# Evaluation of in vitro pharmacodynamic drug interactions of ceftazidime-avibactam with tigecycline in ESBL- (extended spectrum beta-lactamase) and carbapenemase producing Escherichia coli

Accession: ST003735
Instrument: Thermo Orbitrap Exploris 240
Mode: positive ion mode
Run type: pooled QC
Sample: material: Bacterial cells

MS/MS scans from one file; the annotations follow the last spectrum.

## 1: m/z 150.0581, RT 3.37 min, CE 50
strong (>30%): 56.0494 [C3H6N+ (C2H6O2S lost)] 61.0105 [C2H5S+ (C3H7NO2 lost)] 104.0527 [C4H10NS+ (CH2O2 lost)]
medium (5-30%): 74.0234 [C2H4NO2+ (C3H8S lost)] 74.0597 [C3H8NO+ (C2H4OS lost)] 87.0263 [C4H7S+ (CH5NO2 lost)] 102.0550 [C4H8NO2+ (CH4S lost)] 133.0316 [C5H9O2S+ (NH3 lost)]
weak (<5%): 57.0336 [C3H5O+ (C2H7NOS lost)] 61.8928 84.0444 [C4H6NO+ (CH6OS lost)] 103.0252 132.0553
## 2: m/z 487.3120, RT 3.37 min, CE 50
strong (>30%): 86.0964 [C5H12N+]
medium (5-30%): 69.0700 [C5H9+] 102.0550 [C4H8NO2+] 215.1397 [C10H19N2O3+] 243.1334 [C11H19N2O4+]
weak (<5%): 84.0444 245.1850 306.2883 391.0043 460.0477
## 3: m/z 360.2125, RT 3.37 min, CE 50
strong (>30%): 70.0650 [C4H8N+]
medium (5-30%): 72.0806 [C4H10N+] 86.0963 [C5H12N+] 263.1391 [C14H19N2O3+ (C2H11NO3 lost)]
weak (<5%): 84.0446 97.0284 98.0600 [C5H8NO+] 116.0708 120.0807 [C8H10N+] 166.0861 217.1337
## 4: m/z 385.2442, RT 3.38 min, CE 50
strong (>30%): 70.0650 [C4H8N+]
medium (5-30%): 86.0965 [C5H12N+] 127.0864 [C6H11N2O+] 155.0822 [C7H11N2O2+] 215.1391 [C10H19N2O3+]
weak (<5%): 62.9235 169.1339 272.1605
## 5: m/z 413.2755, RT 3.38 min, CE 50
strong (>30%): 72.0806 [C4H10N+]
medium (5-30%): 55.0542 [C4H7+] 70.0650 [C4H8N+] 116.0704 [C5H10NO2+] 171.1491 [C9H19N2O+] 199.1440 [C10H19N2O2+]
weak (<5%): 98.0965 215.1392 [C10H19N2O3+]
## 6: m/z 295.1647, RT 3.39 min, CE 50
strong (>30%): 91.0541 [C7H7+] 136.0755 [C8H10NO+]
medium (5-30%): 86.0963 [C5H12N+] 95.0602 119.0490 [C8H7O+]
weak (<5%): 110.0715 118.0653 121.0651 [C8H9O+] 138.1026
## 7: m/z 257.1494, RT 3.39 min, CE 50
strong (>30%): 70.0650 [C4H8N+] 98.0599 [C5H8NO+] 98.0964 [C6H12N+]
medium (5-30%): 69.0697 [C5H9+] 82.0652 [C5H8N+] 84.0806 [C5H10N+] 112.0757 [C6H10NO+] 112.1120 [C7H14N+] 126.0547 [C6H8NO2+] 144.1008 150.1279 [C10H16N+] 198.1325
weak (<5%): 56.0495 [C3H6N+] 211.1449
## 8: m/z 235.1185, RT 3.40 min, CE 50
strong (>30%): 70.0650 [C4H8N+] 110.0712 [C5H8N3+] 235.1189 [C11H15N4O2+ precursor]
medium (5-30%): 82.0525 83.0603 [C4H7N2+] 162.1023 [C9H12N3+ (C2H3NO2 lost)] 166.0610 [C7H8N3O2+ (C4H7N lost)] 207.1240 [C10H15N4O+ (CO lost)]
weak (<5%): 81.0446 [C4H5N2+] 93.0445 [C5H5N2+] 121.0398 [C6H5N2O+] 138.0662 [C6H8N3O+ (C5H7NO lost)] 149.0710 [C8H9N2O+ (C3H6N2O lost)] 217.1083 [C11H13N4O+ (H2O lost)]
## 9: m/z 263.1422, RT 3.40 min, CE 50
strong (>30%): 70.0650 [C4H8N+]
medium (5-30%): 56.0494 [C3H6N+] 61.0105 [C2H5S+] 86.0963 [C5H12N+] 104.0527 [C4H10NS+] 116.0705 [C5H10NO2+] 120.0806 [C8H10N+]
## 10: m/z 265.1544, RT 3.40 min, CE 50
strong (>30%): 72.0807 [C4H10N+] 120.0806 [C8H10N+ phenylalanine immonium]
medium (5-30%): 55.0541 70.0650 103.0542 [C8H7+]
weak (<5%): 56.0493 71.0683 86.0964 166.0860 [C9H12NO2+ (C5H9NO lost)]
## 11: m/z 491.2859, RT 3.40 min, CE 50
strong (>30%): 70.0650 [C4H8N+]
medium (5-30%): 72.0809 [C4H10N+] 86.0964 [C5H12N+] 136.0760 [C8H10NO+] 229.1548 [C11H21N2O3+] 279.1343 [C14H19N2O4+]
weak (<5%): 79.8744 111.9349 206.0145 288.8205 488.5783
## 12: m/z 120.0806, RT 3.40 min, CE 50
strong (>30%): 103.0541 [C8H7+ (NH3 lost)] 120.0807 [C8H10N+ precursor]
medium (5-30%): 56.0494 [C3H6N+ (C5H4 lost)] 74.0599 91.0543 [C7H7+ (CH3N lost)] 93.0697 [C7H9+ (HCN lost)] 102.0548
weak (<5%): 42.0338 57.0334 77.0386 [C6H5+ (C2H5N lost)] 84.0442 105.0443
## 13: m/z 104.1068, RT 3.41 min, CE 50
strong (>30%): 104.1069 [C5H14NO+ precursor]
medium (5-30%): 45.0334 [C2H5O+ (C3H9N lost)] 60.0807 [C3H10N+ protonated trimethylamine]
weak (<5%): 42.0338 44.0493 [C2H6N+ (C3H8O lost)] 45.0572 58.0650 [C3H8N+ dimethyliminium] 59.0728
## 14: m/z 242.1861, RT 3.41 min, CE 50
strong (>30%): 84.0807 [C5H10N+] 85.0395 [C3H5N2O+] 86.0963 [C5H12N+] 113.1072 [C6H13N2+] 141.1021 [C7H13N2O+] 225.1596 [C12H21N2O2+ (NH3 lost)]
medium (5-30%): 67.0542 [C5H7+] 69.0698 [C5H9+] 96.0807 [C6H10N+] 112.0756 [C6H10NO+] 113.0344 [C4H5N2O2+] 129.1019 [C6H13N2O+] 152.1432 [C10H18N+ (C2H6N2O2 lost)] 169.0973 [C8H13N2O2+ (C4H11N lost)] 197.1647 [C11H21N2O+ (CH3NO lost)] 242.1862 [C12H24N3O2+ precursor]
weak (<5%): 73.0396 [C2H5N2O+] 85.0648 95.0492 114.0425 170.1047 180.1387
## 15: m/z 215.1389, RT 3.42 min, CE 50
strong (>30%): 70.0650 [C4H8N+ pyrrolinium (proline/pyrrolidine immonium)]
medium (5-30%): 72.0807 [C4H10N+ valine immonium] 86.0964 [C5H12N+] 116.0705 [C5H10NO2+ (C5H9NO lost)]
weak (<5%): 55.0540 [C4H7+] 56.0494 74.0600 [C3H8NO+] 84.0443 [C4H6NO+] 132.0657 215.1391 [C10H19N2O3+ precursor]
## 16: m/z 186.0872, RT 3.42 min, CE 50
strong (>30%): 56.0496 [C3H6N+] 68.0494 [C4H6N+] 72.0806 [C4H10N+] 73.0838 80.0493 [C5H6N+] 82.0647 [C5H8N+] 84.0807 [C5H10N+] 86.0964 [C5H12N+ (C2N2O3 lost)] 87.0996 97.0758 [C5H9N2+ (C2H3NO3 lost)] 141.0656 [C6H9N2O2+ (CH3NO lost)] 186.0870 [C7H12N3O3+ precursor]
medium (5-30%): 44.0493 [C2H6N+] 56.0576 70.0650 [C4H8N+] 82.0287 [C4H4NO+] 82.0525 83.0729 125.0704 [C6H9N2O+ (CH3NO2 lost)] 128.0944 140.1260 169.0601 [C7H9N2O3+ (NH3 lost)]
## 17: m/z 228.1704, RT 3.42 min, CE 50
strong (>30%): 70.0650 [C4H8N+]
medium (5-30%): 72.0807 [C4H10N+] 84.0807 [C5H10N+] 85.0397 [C3H5N2O+] 86.0963 [C5H12N+] 99.0915 [C5H11N2+] 112.0757 [C6H10NO+] 127.0863 [C6H11N2O+] 138.1281 [C9H16N+ (C2H6N2O2 lost)] 183.1492 [C10H19N2O+ (CH3NO lost)] 211.1440 [C11H19N2O2+ (NH3 lost)] 228.1709 [C11H22N3O2+ precursor]
weak (<5%): 67.0544 69.0700 82.0652 87.0259 87.0997 113.0347 [C4H5N2O2+] 116.0707 133.0322
## 18: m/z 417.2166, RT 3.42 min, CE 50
strong (>30%): 70.0650 [C4H8N+]
medium (5-30%): 86.0962 [C5H12N+] 113.0711 [C5H9N2O+] 153.1019 [C8H13N2O+] 201.1056 [C9H17N2OS+] 217.1377 [C10H21N2OS+] 229.1010 229.1548 [C11H21N2O3+]
weak (<5%): 51.9244 56.0494 [C3H6N+] 72.0808 99.9135 172.1162 [C9H18NS+] 377.7996
## 19: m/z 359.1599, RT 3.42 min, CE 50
strong (>30%): 70.0650 [C4H8N+] 97.0283 [C5H5O2+] 166.0861 [C9H12NO2+]
medium (5-30%): 69.0334 [C4H5O+] 120.0806 [C8H10N+] 122.0962 [C8H12N+] 138.0910 [C8H12NO+] 313.1541 [C18H21N2O3+ (CH2O2 lost)] 359.1591 [C19H23N2O5+ precursor]
weak (<5%): 68.0496 86.0964 95.0855 99.0442 146.9880 170.0965 185.1646 187.1231 216.1015 262.1089
## 20: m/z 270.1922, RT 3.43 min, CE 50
strong (>30%): 98.0599 [C5H8NO+] 183.1491 [C10H19N2O+ (C2H5N3O lost)] 211.1440 [C11H19N2O2+ (CH5N3 lost)] 270.1922 [C12H24N5O2+ precursor]
medium (5-30%): 60.0555 70.0650 [C4H8N+] 85.0396 [C3H5N2O+] 86.0963 [C5H12N+] 110.0600 [C6H8NO+] 110.0713 [C5H8N3+] 113.1072 [C6H13N2+] 138.1275 [C9H16N+] 141.1022 [C7H13N2O+] 166.1224 [C10H16NO+] 253.1658 [C12H21N4O2+ (NH3 lost)]
weak (<5%): 71.0491 111.0748 112.0869 149.0899 182.1646 210.1607 222.1060
## 21: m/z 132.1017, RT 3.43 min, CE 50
strong (>30%): 86.0963 [C5H12N+ (CH2O2 lost)]
medium (5-30%): 44.0494 [C2H6N+ (C4H8O2 lost)] 56.0495 57.0334 58.0286 69.0697 [C5H9+ (CH5NO2 lost)]
weak (<5%): 41.0385 [C3H5+ (C3H9NO2 lost)] 43.0542 [C3H7+ (C3H7NO2 lost)] 58.0651 68.0494 84.0443 86.0601 132.1014 [C6H14NO2+ precursor]
## 22: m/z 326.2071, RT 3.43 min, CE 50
strong (>30%): 70.0650 [C4H8N+]
medium (5-30%): 183.1492 [C10H19N2O+] 229.1545 [C11H21N2O3+ (C5H7NO lost)]
weak (<5%): 86.0960 [C5H12N+] 98.0600 116.0704
## 23: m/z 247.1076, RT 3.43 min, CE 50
strong (>30%): 72.0806 [C4H10N+] 120.0807 [C8H10N+] 130.0650 [C9H8N+] 158.0599 [C10H8NO+ (C3H7NO2 lost)] 201.1020 [C12H13N2O+ (CH2O2 lost)]
medium (5-30%): 56.0495 [C3H6N+] 68.0493 [C4H6N+] 70.0650 [C4H8N+] 86.0964 87.0998 102.0549 [C4H8NO2+] 103.0544 [C8H7+] 132.0442 [C8H6NO+] 146.0596 [C9H8NO+] 160.0751 [C10H10NO+ (C3H5NO2 lost)] 175.0870 [C10H11N2O+ (C3H4O2 lost)] 247.1074 [C13H15N2O3+ precursor]
weak (<5%): 55.0543 84.0442 84.1117 114.0559 132.0811
## 24: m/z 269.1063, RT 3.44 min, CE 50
strong (>30%): 110.0711 [C5H8N3+] 148.0868 [C8H10N3+] 221.1030 [C10H13N4O2+ (CH4S lost)] 269.1065 [C11H17N4O2S+ precursor]
medium (5-30%): 56.0494 [C3H6N+] 61.0105 [C2H5S+] 81.0446 [C4H5N2+] 82.0524 83.0601 [C4H7N2+] 93.0448 [C5H5N2+] 95.0602 [C5H7N2+] 104.0527 [C4H10NS+] 120.0556 [C6H6N3+] 165.0772 [C7H9N4O+] 166.0610 [C7H8N3O2+] 176.0820 [C9H10N3O+ (C2H7NOS lost)] 193.0735 193.1080 [C9H13N4O+ (C2H4OS lost)] 196.0902 [C9H14N3S+ (C2H3NO2 lost)] 241.1120 [C10H17N4OS+ (CO lost)] 252.0797 [C11H14N3O2S+ (NH3 lost)]
weak (<5%): 117.0370 [C5H9OS+]
## 25: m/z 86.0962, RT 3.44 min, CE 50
strong (>30%): 43.0541 [C3H7+ (C2H5N lost)] 44.0494 [C2H6N+ (C3H6 lost)] 86.0963 [C5H12N+ precursor]
medium (5-30%): 41.0385 [C3H5+ (C2H7N lost)] 42.0337 [C2H4N+ (C3H8 lost)] 57.0571 69.0697 [C5H9+ (NH3 lost)]
weak (<5%): 58.0651 69.0333

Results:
1 (150.0581): Neutral formula C5H11NO2S ([M+H]+); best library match Methionine, SMILES CSCCC(N)C(=O)O. Stereochemistry is not determined. (Organic acids and derivatives > Carboxylic acids and derivatives)
2 (487.3120): Likely formula C23H42N4O7 ([M+H]+, ion C23H43N4O7+). Estimated probability 0.98.
Candidates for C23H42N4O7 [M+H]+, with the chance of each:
  CCC(C)C(N)C(=O)NC(CCC(=O)O)C(=O)NC(C(=O)NC(CC(C)C)C(=O)O)C(C)CC (in silico) 0.06
  CCC(C)C(N)C(=O)NC(CCC(=O)O)C(=O)NC(C(=O)NC(C(=O)O)C(C)CC)C(C)CC (in silico) 0.05
  other 0.89
3 (360.2125): Likely formula C16H29N3O6 ([M+H]+, ion C16H30N3O6+).
4 (385.2442): Likely formula C18H32N4O5 ([M+H]+, ion C18H33N4O5+). Estimated probability 1.00.
Candidates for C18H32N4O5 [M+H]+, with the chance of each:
  CCC(C)C(N)C(=O)NCC(=O)N1CCCC1C(=O)NC(C(=O)O)C(C)C (in silico) 0.12
  other 0.88
5 (413.2755): Likely formula C20H36N4O5 ([M+H]+, ion C20H37N4O5+).
Candidates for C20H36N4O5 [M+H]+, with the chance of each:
  CC(C)C(N)C(=O)NC(C(=O)NC(C(=O)N1CCCC1C(=O)O)C(C)C)C(C)C (in silico) 0.21
  other 0.79
6 (295.1647): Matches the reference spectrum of H-Tyr-Ile-OH. Formula C15H22N2O4, ion [M+H]+, structure CCC(C)C(NC(=O)C(N)Cc1ccc(O)cc1)C(=O)O. Could also be H-Tyr-Leu-OH (CC(C)CC(NC(=O)C(N)Cc1ccc(O)cc1)C(=O)O).
7 (257.1494): Composition C12H21N2O4+; not identified further. Class: Carboxylic acids and derivatives. Estimated probability 0.90.
Candidates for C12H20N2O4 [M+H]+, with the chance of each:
  CCC(C)C(NC(=O)C1CCCN1C=O)C(=O)O (in silico) 0.06
  CC(C)CC(NC(=O)C1CCCN1C=O)C(=O)O (in silico) 0.04
  other 0.90
8 (235.1185): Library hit: Cyclo(his-pro); C11H14N4O2; [M+H]+; O=C1NC(Cc2cnc[nH]2)C(=O)N2CCCC12.
9 (263.1422): Likely formula C11H22N2O3S ([M+H]+, ion C11H23N2O3S+). Class: Carboxylic acids and derivatives. Estimated probability 0.98.
Candidates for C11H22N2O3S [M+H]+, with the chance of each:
  methionylisoleucine, CCC(C)C(NC(=O)C(N)CCSC)C(=O)O 0.42
  other 0.58
10 (265.1544): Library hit: Valylphenylalanine; C14H20N2O3; [M+H]+; CC(C)C(N)C(O)=NC(Cc1ccccc1)C(=O)O.
11 (491.2859): Likely formula C25H38N4O6 ([M+H]+, ion C25H39N4O6+). Class: Polypeptides.
Candidates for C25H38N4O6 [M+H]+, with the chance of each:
  CC(C)CC(NC(=O)C(N)C(C)C)C(=O)N1CCCC1C(=O)NC(Cc1ccc(O)cc1)C(=O)O (in silico) 0.07
  CCC(C)C(NC(=O)C(N)C(C)C)C(=O)N1CCCC1C(=O)NC(Cc1ccc(O)cc1)C(=O)O (in silico) 0.05
  other 0.88
12 (120.0806): Composition C8H10N+; not identified further. May be an in-source fragment.
13 (104.1068): [M]+ of Choline (C5H14NO); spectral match. C[N+](C)(C)CCO Stereochemistry is not determined. Belongs to Organic nitrogen compounds > Organonitrogen compounds.
14 (242.1861): Likely formula C12H23N3O2 ([M+H]+, ion C12H24N3O2+).
Candidates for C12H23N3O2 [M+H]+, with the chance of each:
  3-(4-aminobutyl)-6-(2-methylpropyl)piperazine-2,5-dione, CC(C)CC1NC(=O)C(CCCCN)NC1=O 0.34
  3-(4-aminobutyl)-6-[(2S)-butan-2-yl]piperazine-2,5-dione, CCC(C)C1NC(=O)C(CCCCN)NC1=O (in silico) 0.12
  other 0.54
15 (215.1389): Putatively H-Pro-Val-OH (C10H18N2O3, [M+H]+): CC(C)C(NC(=O)C1CCCN1)C(=O)O
16 (186.0872): Tentative composition C7H12N3O3+. Estimated probability 0.53.
17 (228.1704): Composition C11H22N3O2+; not identified further.
Candidates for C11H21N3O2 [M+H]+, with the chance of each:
  CC(C)CC1NC(=O)C(CCCN)NC1=O (in silico) 0.07
  3-(4-aminobutyl)-6-propan-2-ylpiperazine-2,5-dione, CC(C)C1NC(=O)C(CCCCN)NC1=O (in silico) 0.04
  other 0.89
18 (417.2166): Likely formula C18H32N4O5S ([M+H]+, ion C18H33N4O5S+). Class: Polypeptides. Estimated probability 1.00.
19 (359.1599): Likely formula C19H22N2O5 ([M+H]+, ion C19H23N2O5+). Class: Carboxylic acids and derivatives. Estimated probability 0.96.
20 (270.1922): Likely formula C12H23N5O2 ([M+H]+, ion C12H24N5O2+). Estimated probability 1.00.
Candidates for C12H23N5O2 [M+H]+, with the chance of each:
  cyclo(L-Leu-Arg), CC(C)CC1NC(=O)C(CCCNC(=N)N)NC1=O 0.44
  CCC(C)C1NC(=O)C(CCCNC(=N)N)NC1=O (in silico) 0.07
  other 0.49
21 (132.1017): [M+H]+ of C6H13NO2. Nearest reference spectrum Leucine, CC(C)CC(N)C(=O)O; the fit is partial, so an isomer is as likely. Alternative with the same formula: Norleucine (CCCCC(N)C(=O)O).
22 (326.2071): Likely formula C16H27N3O4 ([M+H]+, ion C16H28N3O4+). Estimated probability 0.99.
Candidates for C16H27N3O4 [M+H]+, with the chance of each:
  Pro-Ile-Pro, CCC(C)C(NC(=O)C1CCCN1)C(=O)N1CCCC1C(=O)O 0.16
  Ile-Pro-Pro, CCC(C)C(N)C(=O)N1CCCC1C(=O)N1CCCC1C(=O)O 0.08
  Pro-Leu-Pro, CC(C)CC(NC(=O)C1CCCN1)C(=O)N1CCCC1C(=O)O 0.07
  other 0.69
23 (247.1076): Likely formula C13H14N2O3 ([M+H]+, ion C13H15N2O3+). Estimated probability 0.73.
Candidates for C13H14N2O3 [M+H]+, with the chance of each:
  CC1NC(C(=O)O)CC12C(=O)Nc1ccccc12 (in silico) 0.15
  other 0.85
24 (269.1063): Likely formula C11H16N4O2S ([M+H]+, ion C11H17N4O2S+). Class: Carboxylic acids and derivatives.
Candidates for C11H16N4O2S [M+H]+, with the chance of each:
  CSCCC1NC(=O)C(Cc2cnc[nH]2)NC1=O (in silico) 0.17
  other 0.83
25 (86.0962): Composition C5H12N+; not identified further. Estimated probability 1.00.
